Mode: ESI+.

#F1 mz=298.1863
87.045:61[C4H7O2+] 89.057:5 133.088:6 281.158:100[C12H25O7+ (loss of NH3)] 281.185:7 282.059:22 282.082:3 298.185:9[precursor]
Annotation: Likely formula C12H24O7 ([M+NH4]+, ion C12H28NO7+). (p = 0.93). RT 721 s.
Structure candidates for C12H24O7 [M+NH4]+, most likely first: CC(=O)OCCOCCOCCOCCOCCO (in silico): 0.14; O=CCOCCOCCOCCOCCOCCO: 0.10; something else: 0.76

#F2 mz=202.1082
139.075:5[C8H11O2+ (loss of CH5NO2)] 167.070:100[C9H11O3+ (loss of H2O + NH3)] 185.081:46[C9H13O4+ (loss of NH3)] 202.109:14[precursor]
Annotation: The ion is C9H16NO4+. (p = 1.00). RT 740 s.

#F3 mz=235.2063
95.083:2 97.104:3 123.044:3 125.096:3[C8H13O+] 133.099:2 143.105:2 147.118:5[C11H15+ (loss of C5H12O)] 157.088:2 161.127:2 175.152:4 177.162:2 179.108:4 188.985:3 189.168:3 189.988:5 191.176:5 193.190:3 217.014:6 217.073:3 217.145:9 217.197:33[C16H25+ (loss of H2O)] 235.205:100[precursor]
Annotation: The ion is C16H27O+. (p = 0.98). RT 738 s.

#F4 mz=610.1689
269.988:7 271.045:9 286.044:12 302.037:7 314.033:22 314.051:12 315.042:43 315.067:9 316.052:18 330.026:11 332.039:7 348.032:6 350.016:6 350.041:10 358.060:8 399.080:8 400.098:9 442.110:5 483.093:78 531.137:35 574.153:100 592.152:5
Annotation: Not annotated. RT 729 s.

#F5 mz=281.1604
87.045:100[C4H7O2+] 89.059:4 120.087:5 133.088:4 133.102:3 150.031:4 151.027:13 263.095:39 266.198:8 281.161:14[precursor]
Annotation: The ion is C12H25O7+. This ion alone may not settle the call. (p = 0.95). RT 721 s.

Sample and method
Sample origin: Aspergillus sydowii
Acquired on: TripleTOF 5600
Study design: Aspergillus sydowii was grown at optimal (1 M) and saturated (5.13 M) NaCl to study the metabolome under hypersaline stress. Culture supernatants were compared with their matching salt media controls without the fungus.
Sample metadata: treatment: 5.13 M NaCl; time: 4 days; material: culture supernatant; method: TripleTOF 5600+ positive, Phenyl-Hexyl nanoLC; strain: EXF-12860
Data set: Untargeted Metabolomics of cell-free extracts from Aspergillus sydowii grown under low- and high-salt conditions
